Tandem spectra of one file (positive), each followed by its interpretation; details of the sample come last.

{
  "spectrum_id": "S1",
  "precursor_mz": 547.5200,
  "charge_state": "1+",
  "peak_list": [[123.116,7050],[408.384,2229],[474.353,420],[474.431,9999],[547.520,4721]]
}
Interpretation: Ion C35H67N2O2+, likely [M+H]+ of C35H66N2O2; structure open. Eluted at 16.6 min.
Candidates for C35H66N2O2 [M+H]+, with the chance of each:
18% CCCCCCCCCCCCCCCCCCCCCCC1CC(=O)N(C2CC(C)(C)NC(C)(C)C2)C1=O (in silico)
5% CCCCCCCCCCCCCCCCC(C)C(C)CC1C(=O)N(C2CC(C)(C)NC(C)(C)C2)C(=O)C1C
4% CCCCCCCCCCCCCCCCCCC(C)CC1C(=O)N(C2CC(C)(C)NC(C)(C)C2)C(=O)C1C
73% something else
Annotated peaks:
123.116 C9H15+
474.431 C31H56NO2+ (C4H11N lost)
547.520 C35H67N2O2+ precursor

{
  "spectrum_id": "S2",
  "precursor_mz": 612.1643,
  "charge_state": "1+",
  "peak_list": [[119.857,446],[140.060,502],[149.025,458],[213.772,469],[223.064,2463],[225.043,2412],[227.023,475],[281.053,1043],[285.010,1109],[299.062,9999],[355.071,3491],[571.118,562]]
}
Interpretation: Unassigned. Eluted at 16.7 min.

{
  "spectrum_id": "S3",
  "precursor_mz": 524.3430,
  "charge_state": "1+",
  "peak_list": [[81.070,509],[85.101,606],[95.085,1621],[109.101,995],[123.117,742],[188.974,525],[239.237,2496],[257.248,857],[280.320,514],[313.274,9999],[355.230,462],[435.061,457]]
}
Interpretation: Ion C25H50NO10+, likely [M+NH4]+ of C25H46O10; structure open. Likely class: Fatty Acyls. Eluted at 16.7 min.
Candidates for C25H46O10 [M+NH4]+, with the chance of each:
15% CCCCCCCCCCCCCCCC(=O)OCC(O)COC1OC(C(=O)O)C(O)C(O)C1O (in silico)
5% CCCCCCCCCCCCCCCC(=O)OCC(CO)OC1OC(C(=O)O)C(O)C(O)C1O (in silico)
80% something else
Annotated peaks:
81.070 C6H9+
85.101 C6H13+
95.085 C7H11+
109.101 C8H13+
123.117 C9H15+
239.237 C16H31O+
257.248 C16H33O2+
313.274 C19H37O3+

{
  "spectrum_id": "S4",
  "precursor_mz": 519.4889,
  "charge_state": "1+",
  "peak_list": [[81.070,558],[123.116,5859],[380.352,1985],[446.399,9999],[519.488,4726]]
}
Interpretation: Best ion formula, uncertain: C33H63N2O2+. Eluted at 16.7 min.
Annotated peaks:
81.070 C6H9+
123.116 C9H15+
380.352 C24H46NO2+ (C9H17N lost)
446.399 C29H52NO2+ (C4H11N lost)
519.488 C33H63N2O2+ precursor

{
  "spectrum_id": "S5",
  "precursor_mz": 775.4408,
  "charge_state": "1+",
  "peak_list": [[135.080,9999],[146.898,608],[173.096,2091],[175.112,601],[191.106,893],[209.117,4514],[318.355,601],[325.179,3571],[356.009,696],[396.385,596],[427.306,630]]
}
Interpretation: Not annotated. Eluted at 16.7 min.

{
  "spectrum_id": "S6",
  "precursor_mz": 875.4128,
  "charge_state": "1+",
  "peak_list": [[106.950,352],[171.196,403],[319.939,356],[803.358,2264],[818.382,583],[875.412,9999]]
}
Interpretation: No confident match or formula. Eluted at 16.8 min.

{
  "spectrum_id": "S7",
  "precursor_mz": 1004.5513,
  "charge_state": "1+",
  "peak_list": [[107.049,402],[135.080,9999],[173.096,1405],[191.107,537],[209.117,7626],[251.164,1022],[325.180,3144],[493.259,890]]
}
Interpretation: Not annotated. Eluted at 16.8 min.

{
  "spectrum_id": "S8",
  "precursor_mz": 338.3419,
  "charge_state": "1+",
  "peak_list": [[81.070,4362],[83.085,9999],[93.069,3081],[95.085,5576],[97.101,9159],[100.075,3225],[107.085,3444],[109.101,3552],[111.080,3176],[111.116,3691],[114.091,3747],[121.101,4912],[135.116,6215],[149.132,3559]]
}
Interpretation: The ion is C22H44NO+. Likely class: Fatty Acyls. Eluted at 16.9 min.
Annotated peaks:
81.070 C6H9+
83.085 C6H11+
93.069 C7H9+
95.085 C7H11+
97.101 C7H13+
100.075 C5H10NO+
107.085 C8H11+
109.101 C8H13+
111.080 C7H11O+
111.116 C8H15+
114.091 C6H12NO+
121.101 C9H13+
135.116 C10H15+
149.132 C11H17+ (C11H27NO lost)

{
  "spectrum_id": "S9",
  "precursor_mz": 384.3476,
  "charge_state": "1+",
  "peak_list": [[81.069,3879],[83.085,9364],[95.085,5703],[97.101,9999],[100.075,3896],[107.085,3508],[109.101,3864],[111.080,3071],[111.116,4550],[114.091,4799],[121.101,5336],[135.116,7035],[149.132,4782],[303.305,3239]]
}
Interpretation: Ion C23H46NO3+, likely [M+H]+ of C23H45NO3; structure open. Likely class: Fatty Acyls. Eluted at 16.9 min.
Candidates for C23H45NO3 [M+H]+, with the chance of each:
13% 23-amino-23-oxotricosanoic acid, NC(=O)CCCCCCCCCCCCCCCCCCCCCC(=O)O
87% something else
Annotated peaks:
81.069 C6H9+
83.085 C6H11+
95.085 C7H11+
97.101 C7H13+
100.075 C5H10NO+
107.085 C8H11+
109.101 C8H13+
111.080 C7H11O+
111.116 C8H15+
114.091 C6H12NO+
121.101 C9H13+
135.116 C10H15+
149.132 C11H17+
303.305 C22H39+ (CH7NO3 lost)

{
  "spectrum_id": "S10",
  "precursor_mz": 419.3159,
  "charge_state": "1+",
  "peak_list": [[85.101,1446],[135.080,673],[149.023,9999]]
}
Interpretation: The ion is C26H43O4+. Eluted at 17.0 min.
Annotated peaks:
85.101 C6H13+
135.080 C9H11O+
149.023 C8H5O3+

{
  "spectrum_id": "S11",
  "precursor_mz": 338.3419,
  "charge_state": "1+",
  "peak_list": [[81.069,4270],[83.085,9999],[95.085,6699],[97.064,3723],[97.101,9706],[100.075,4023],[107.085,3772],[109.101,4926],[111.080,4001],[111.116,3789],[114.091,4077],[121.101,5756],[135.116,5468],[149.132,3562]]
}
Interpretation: The ion is C22H44NO+. Likely class: Fatty Acyls. Eluted at 17.0 min.
Annotated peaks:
81.069 C6H9+
83.085 C6H11+
95.085 C7H11+
97.064 C6H9O+
97.101 C7H13+
100.075 C5H10NO+
107.085 C8H11+
109.101 C8H13+
111.080 C7H11O+
111.116 C8H15+
114.091 C6H12NO+
121.101 C9H13+
135.116 C10H15+
149.132 C11H17+ (C11H27NO lost)

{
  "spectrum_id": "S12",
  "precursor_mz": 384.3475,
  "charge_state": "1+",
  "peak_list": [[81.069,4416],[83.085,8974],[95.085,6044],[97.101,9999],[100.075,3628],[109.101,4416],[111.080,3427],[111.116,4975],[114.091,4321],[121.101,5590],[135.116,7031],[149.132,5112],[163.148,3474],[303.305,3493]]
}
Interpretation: Ion C23H46NO3+, likely [M+H]+ of C23H45NO3; structure open. Likely class: Fatty Acyls. Eluted at 17.0 min.
Candidates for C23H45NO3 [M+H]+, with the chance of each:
13% 23-amino-23-oxotricosanoic acid, NC(=O)CCCCCCCCCCCCCCCCCCCCCC(=O)O
87% something else
Annotated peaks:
81.069 C6H9+
83.085 C6H11+
95.085 C7H11+
97.101 C7H13+
100.075 C5H10NO+
109.101 C8H13+
111.080 C7H11O+
111.116 C8H15+
114.091 C6H12NO+
121.101 C9H13+
135.116 C10H15+
149.132 C11H17+
163.148 C12H19+

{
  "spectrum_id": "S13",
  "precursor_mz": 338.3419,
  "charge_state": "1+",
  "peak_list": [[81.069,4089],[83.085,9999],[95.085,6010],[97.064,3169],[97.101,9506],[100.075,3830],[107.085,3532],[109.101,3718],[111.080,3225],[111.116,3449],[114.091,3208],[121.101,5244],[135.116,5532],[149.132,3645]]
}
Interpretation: The ion is C22H44NO+. Likely class: Fatty Acyls. Eluted at 17.0 min.
Annotated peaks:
81.069 C6H9+
83.085 C6H11+
95.085 C7H11+
97.064 C6H9O+
97.101 C7H13+
100.075 C5H10NO+
107.085 C8H11+
109.101 C8H13+
111.080 C7H11O+
111.116 C8H15+
114.091 C6H12NO+
121.101 C9H13+
135.116 C10H15+
149.132 C11H17+ (C11H27NO lost)

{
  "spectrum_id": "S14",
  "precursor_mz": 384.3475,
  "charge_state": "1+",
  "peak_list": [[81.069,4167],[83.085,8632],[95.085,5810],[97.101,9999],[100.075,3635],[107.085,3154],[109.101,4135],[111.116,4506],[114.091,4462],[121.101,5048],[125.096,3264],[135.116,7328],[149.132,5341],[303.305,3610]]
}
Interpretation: Ion C23H46NO3+, likely [M+H]+ of C23H45NO3; structure open. Likely class: Fatty Acyls. Eluted at 17.1 min.
Candidates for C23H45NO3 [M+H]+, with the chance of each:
13% 23-amino-23-oxotricosanoic acid, NC(=O)CCCCCCCCCCCCCCCCCCCCCC(=O)O
87% something else
Annotated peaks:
81.069 C6H9+
83.085 C6H11+
95.085 C7H11+
97.101 C7H13+
100.075 C5H10NO+
107.085 C8H11+
109.101 C8H13+
111.116 C8H15+
114.091 C6H12NO+
121.101 C9H13+
125.096 C8H13O+
135.116 C10H15+
149.132 C11H17+

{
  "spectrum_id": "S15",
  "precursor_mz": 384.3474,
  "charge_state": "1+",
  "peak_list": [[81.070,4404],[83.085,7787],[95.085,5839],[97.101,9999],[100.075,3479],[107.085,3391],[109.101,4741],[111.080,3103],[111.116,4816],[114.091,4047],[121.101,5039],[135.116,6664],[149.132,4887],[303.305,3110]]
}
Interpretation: Ion C23H46NO3+, likely [M+H]+ of C23H45NO3; structure open. Eluted at 17.1 min.
Candidates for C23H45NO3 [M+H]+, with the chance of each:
13% 23-amino-23-oxotricosanoic acid, NC(=O)CCCCCCCCCCCCCCCCCCCCCC(=O)O
87% something else
Annotated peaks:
81.070 C6H9+
83.085 C6H11+
95.085 C7H11+
97.101 C7H13+
100.075 C5H10NO+
107.085 C8H11+
109.101 C8H13+
111.080 C7H11O+
111.116 C8H15+
114.091 C6H12NO+
121.101 C9H13+
135.116 C10H15+
149.132 C11H17+
303.305 C22H39+ (CH7NO3 lost)

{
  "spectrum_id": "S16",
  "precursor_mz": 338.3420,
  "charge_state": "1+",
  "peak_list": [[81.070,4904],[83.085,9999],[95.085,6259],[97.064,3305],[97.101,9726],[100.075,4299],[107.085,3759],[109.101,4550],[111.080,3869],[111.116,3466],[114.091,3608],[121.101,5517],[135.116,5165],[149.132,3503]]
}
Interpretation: The ion is C22H44NO+. Eluted at 17.2 min.
Annotated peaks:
81.070 C6H9+
83.085 C6H11+
95.085 C7H11+
97.064 C6H9O+
97.101 C7H13+
100.075 C5H10NO+
107.085 C8H11+
109.101 C8H13+
111.080 C7H11O+
111.116 C8H15+
114.091 C6H12NO+
121.101 C9H13+
135.116 C10H15+
149.132 C11H17+ (C11H27NO lost)

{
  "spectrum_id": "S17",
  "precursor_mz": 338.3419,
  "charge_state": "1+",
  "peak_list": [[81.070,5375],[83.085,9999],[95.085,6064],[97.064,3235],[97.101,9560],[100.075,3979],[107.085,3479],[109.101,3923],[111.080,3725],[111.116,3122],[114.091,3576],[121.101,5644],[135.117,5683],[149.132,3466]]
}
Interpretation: The ion is C22H44NO+. Likely class: Fatty Acyls. Eluted at 17.2 min.
Annotated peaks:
81.070 C6H9+
83.085 C6H11+
95.085 C7H11+
97.064 C6H9O+
97.101 C7H13+
100.075 C5H10NO+
107.085 C8H11+
109.101 C8H13+
111.080 C7H11O+
111.116 C8H15+
114.091 C6H12NO+
121.101 C9H13+
135.117 C10H15+
149.132 C11H17+ (C11H27NO lost)

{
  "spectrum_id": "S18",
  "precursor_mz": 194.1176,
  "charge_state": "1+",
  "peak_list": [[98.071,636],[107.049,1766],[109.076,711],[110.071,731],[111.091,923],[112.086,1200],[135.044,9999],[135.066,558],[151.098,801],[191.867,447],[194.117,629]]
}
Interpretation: The ion is C11H16NO2+. Eluted at 17.2 min.
Annotated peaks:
107.049 C7H7O+ (C4H9NO lost)
135.044 C8H7O2+ (C3H9N lost)
194.117 C11H16NO2+ precursor

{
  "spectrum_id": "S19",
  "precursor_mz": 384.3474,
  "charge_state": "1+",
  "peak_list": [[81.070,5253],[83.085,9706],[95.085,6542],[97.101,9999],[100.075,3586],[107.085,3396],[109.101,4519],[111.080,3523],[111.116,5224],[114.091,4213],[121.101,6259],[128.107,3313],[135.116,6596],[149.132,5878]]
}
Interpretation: Ion C23H46NO3+, likely [M+H]+ of C23H45NO3; structure open. Likely class: Fatty Acyls. Eluted at 17.2 min.
Candidates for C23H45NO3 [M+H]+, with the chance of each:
13% 23-amino-23-oxotricosanoic acid, NC(=O)CCCCCCCCCCCCCCCCCCCCCC(=O)O
87% something else
Annotated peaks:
81.070 C6H9+
83.085 C6H11+
95.085 C7H11+
97.101 C7H13+
100.075 C5H10NO+
107.085 C8H11+
109.101 C8H13+
111.080 C7H11O+
111.116 C8H15+
114.091 C6H12NO+
121.101 C9H13+
128.107 C7H14NO+
135.116 C10H15+
149.132 C11H17+

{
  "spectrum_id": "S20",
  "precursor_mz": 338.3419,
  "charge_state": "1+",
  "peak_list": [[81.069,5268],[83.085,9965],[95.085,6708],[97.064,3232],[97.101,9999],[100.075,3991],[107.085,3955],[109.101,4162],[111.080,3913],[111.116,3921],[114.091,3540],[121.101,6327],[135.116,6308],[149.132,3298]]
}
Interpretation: The ion is C22H44NO+. Likely class: Fatty Acyls. Eluted at 17.3 min.
Annotated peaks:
81.069 C6H9+
83.085 C6H11+
95.085 C7H11+
97.064 C6H9O+
97.101 C7H13+
100.075 C5H10NO+
107.085 C8H11+
109.101 C8H13+
111.080 C7H11O+
111.116 C8H15+
114.091 C6H12NO+
121.101 C9H13+
135.116 C10H15+
149.132 C11H17+ (C11H27NO lost)

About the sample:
Organism: Sorghum bicolor
Instrument: Orbitrap Fusion
Strain: accession PI29
Material: root
Method: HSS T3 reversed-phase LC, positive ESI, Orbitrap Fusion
Project: Sorghum Root Metabolomics
